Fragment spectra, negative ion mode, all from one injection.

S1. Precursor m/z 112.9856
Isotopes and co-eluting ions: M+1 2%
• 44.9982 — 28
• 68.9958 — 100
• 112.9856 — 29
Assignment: The ion is C2F3O2-. Likely class: Carboxylic acids and derivatives. May be an in-source fragment. (p = 0.98). tR 2.6 min. CE 40.
Annotated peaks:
- m/z 112.9856 precursor
- m/z 68.9958 CF3- loss of CO2

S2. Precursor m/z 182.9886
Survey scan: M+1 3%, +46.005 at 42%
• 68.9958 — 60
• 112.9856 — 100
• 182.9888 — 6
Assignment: The ion is C3HF6O2-. Likely class: Organooxygen compounds. (p = 0.99). tR 2.6 min. CE 40.
Annotated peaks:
- m/z 182.9888 precursor
- m/z 112.9856 C2F3O2- loss of CHF3
- m/z 68.9958 CF3-

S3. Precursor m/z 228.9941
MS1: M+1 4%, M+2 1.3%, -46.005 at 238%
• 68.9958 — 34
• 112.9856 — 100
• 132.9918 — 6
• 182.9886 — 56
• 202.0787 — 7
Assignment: The ion is C4H3F6O4-. Likely class: Organooxygen compounds. (p = 0.99). tR 2.6 min. CE 40.
Annotated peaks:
- m/z 182.9886 C3HF6O2- loss of CH2O2
- m/z 132.9918 C2HF4O2- loss of C2H2F2O2
- m/z 112.9856 C2F3O2-
- m/z 68.9958 CF3-

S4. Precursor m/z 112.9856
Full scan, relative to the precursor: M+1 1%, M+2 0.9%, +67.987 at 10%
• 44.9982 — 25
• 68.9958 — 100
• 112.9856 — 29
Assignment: The ion is C2F3O2-. May be an in-source fragment. (p = 0.98). tR 2.6 min. CE 40.
Annotated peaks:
- m/z 112.9856 precursor
- m/z 68.9958 CF3- loss of CO2

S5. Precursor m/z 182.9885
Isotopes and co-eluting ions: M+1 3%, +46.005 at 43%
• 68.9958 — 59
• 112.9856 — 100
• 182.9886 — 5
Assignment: The ion is C3HF6O2-. Likely class: Organooxygen compounds. (p = 0.99). tR 2.7 min. CE 40.
Annotated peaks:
- m/z 182.9886 precursor
- m/z 112.9856 C2F3O2- loss of CHF3
- m/z 68.9958 CF3-

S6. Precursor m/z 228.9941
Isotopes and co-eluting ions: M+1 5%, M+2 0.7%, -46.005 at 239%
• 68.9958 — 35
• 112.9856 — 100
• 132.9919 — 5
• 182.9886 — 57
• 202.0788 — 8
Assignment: The ion is C4H3F6O4-. Likely class: Organooxygen compounds. (p = 0.99). tR 2.7 min. CE 40.
Annotated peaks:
- m/z 182.9886 C3HF6O2- loss of CH2O2
- m/z 132.9919 C2HF4O2- loss of C2H2F2O2
- m/z 112.9856 C2F3O2-
- m/z 68.9958 CF3-

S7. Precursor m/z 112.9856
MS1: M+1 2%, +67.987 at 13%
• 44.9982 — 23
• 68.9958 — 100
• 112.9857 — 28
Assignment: The ion is C2F3O2-. Likely class: Carboxylic acids and derivatives. May be an in-source fragment. (p = 1.00). tR 2.7 min. CE 40.
Annotated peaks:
- m/z 112.9857 precursor
- m/z 68.9958 CF3- loss of CO2

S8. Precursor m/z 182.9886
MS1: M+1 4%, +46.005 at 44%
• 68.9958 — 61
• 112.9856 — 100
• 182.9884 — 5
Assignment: The ion is C3HF6O2-. Likely class: Organooxygen compounds. (p = 0.99). tR 2.7 min. CE 40.
Annotated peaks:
- m/z 182.9884 precursor
- m/z 112.9856 C2F3O2- loss of CHF3
- m/z 68.9958 CF3-

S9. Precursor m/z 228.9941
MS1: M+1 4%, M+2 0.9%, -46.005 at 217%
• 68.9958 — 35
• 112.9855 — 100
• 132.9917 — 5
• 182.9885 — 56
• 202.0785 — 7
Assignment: The ion is C4H3F6O4-. Likely class: Organooxygen compounds. (p = 0.99). tR 2.7 min. CE 40.
Annotated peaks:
- m/z 182.9885 C3HF6O2- loss of CH2O2
- m/z 132.9917 C2HF4O2- loss of C2H2F2O2
- m/z 112.9855 C2F3O2-
- m/z 68.9958 CF3-

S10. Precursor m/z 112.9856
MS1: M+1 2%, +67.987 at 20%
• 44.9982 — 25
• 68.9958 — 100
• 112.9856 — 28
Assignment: The ion is C2F3O2-. Likely class: Carboxylic acids and derivatives. May be an in-source fragment. (p = 0.98). tR 2.7 min. CE 40.
Annotated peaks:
- m/z 112.9856 precursor
- m/z 68.9958 CF3- loss of CO2

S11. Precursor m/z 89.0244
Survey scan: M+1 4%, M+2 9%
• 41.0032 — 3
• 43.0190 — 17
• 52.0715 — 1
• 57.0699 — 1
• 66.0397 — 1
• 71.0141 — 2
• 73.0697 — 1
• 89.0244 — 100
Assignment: The ion is C3H5O3-. (p = 1.00). tR 2.8 min. CE 40.
Annotated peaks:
- m/z 89.0244 precursor
- m/z 71.0141 C3H3O2- loss of H2O
- m/z 43.0190 C2H3O- loss of CH2O2
- m/z 41.0032 C2HO- loss of CH4O2

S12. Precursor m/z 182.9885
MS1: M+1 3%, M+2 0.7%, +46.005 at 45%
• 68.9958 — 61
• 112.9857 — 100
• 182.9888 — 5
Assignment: The ion is C3HF6O2-. (p = 0.99). tR 2.8 min. CE 40.
Annotated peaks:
- m/z 182.9888 precursor
- m/z 112.9857 C2F3O2- loss of CHF3
- m/z 68.9958 CF3-

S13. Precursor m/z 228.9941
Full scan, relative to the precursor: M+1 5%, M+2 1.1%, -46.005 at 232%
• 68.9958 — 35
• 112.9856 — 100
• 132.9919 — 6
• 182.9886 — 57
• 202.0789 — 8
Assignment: The ion is C4H3F6O4-. Likely class: Organooxygen compounds. (p = 0.99). tR 2.8 min. CE 40.
Annotated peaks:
- m/z 182.9886 C3HF6O2- loss of CH2O2
- m/z 132.9919 C2HF4O2- loss of C2H2F2O2
- m/z 112.9856 C2F3O2-
- m/z 68.9958 CF3-

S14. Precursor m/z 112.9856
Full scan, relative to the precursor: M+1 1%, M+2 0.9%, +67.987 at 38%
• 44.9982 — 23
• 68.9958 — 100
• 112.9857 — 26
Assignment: The ion is C2F3O2-. May be an in-source fragment. (p = 1.00). tR 2.8 min. CE 40.
Annotated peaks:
- m/z 112.9857 precursor
- m/z 68.9958 CF3- loss of CO2

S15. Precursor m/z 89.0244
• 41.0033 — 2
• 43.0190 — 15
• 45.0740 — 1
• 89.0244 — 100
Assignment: The ion is C3H5O3-. (p = 1.00). tR 2.8 min. CE 40.
Annotated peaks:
- m/z 89.0244 precursor
- m/z 43.0190 C2H3O- loss of CH2O2
- m/z 41.0033 C2HO- loss of CH4O2

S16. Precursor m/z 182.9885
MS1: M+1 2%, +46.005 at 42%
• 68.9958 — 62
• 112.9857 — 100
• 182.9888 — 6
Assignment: The ion is C3HF6O2-. Likely class: Organooxygen compounds. (p = 0.99). tR 2.8 min. CE 40.
Annotated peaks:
- m/z 182.9888 precursor
- m/z 112.9857 C2F3O2- loss of CHF3
- m/z 68.9958 CF3-

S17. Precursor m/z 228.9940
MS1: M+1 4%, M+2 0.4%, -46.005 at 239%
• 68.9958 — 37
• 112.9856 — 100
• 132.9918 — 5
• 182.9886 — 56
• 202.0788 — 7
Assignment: The ion is C4H3F6O4-. Likely class: Organooxygen compounds. (p = 0.99). tR 2.9 min. CE 40.
Annotated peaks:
- m/z 182.9886 C3HF6O2- loss of CH2O2
- m/z 132.9918 C2HF4O2- loss of C2H2F2O2
- m/z 112.9856 C2F3O2-
- m/z 68.9958 CF3-

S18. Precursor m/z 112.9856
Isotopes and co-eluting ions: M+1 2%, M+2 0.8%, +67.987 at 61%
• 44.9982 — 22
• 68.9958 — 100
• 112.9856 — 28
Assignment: The ion is C2F3O2-. Likely class: Carboxylic acids and derivatives. May be an in-source fragment. (p = 1.00). tR 2.9 min. CE 40.
Annotated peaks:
- m/z 112.9856 precursor
- m/z 68.9958 CF3- loss of CO2

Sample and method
Source given for the study: Gastrolobium bilobum
Acquired on: Thermo Orbitrap Exploris 240
Treatment: untreated control
Run details: tissue factor: Bacteria Extract; treatment factor: No Treatment; chromatography: HILIC; Acquity BEH (50 mm length × 2.1 mm i.d. 1.7 µm particle size); material: Plant
Dataset: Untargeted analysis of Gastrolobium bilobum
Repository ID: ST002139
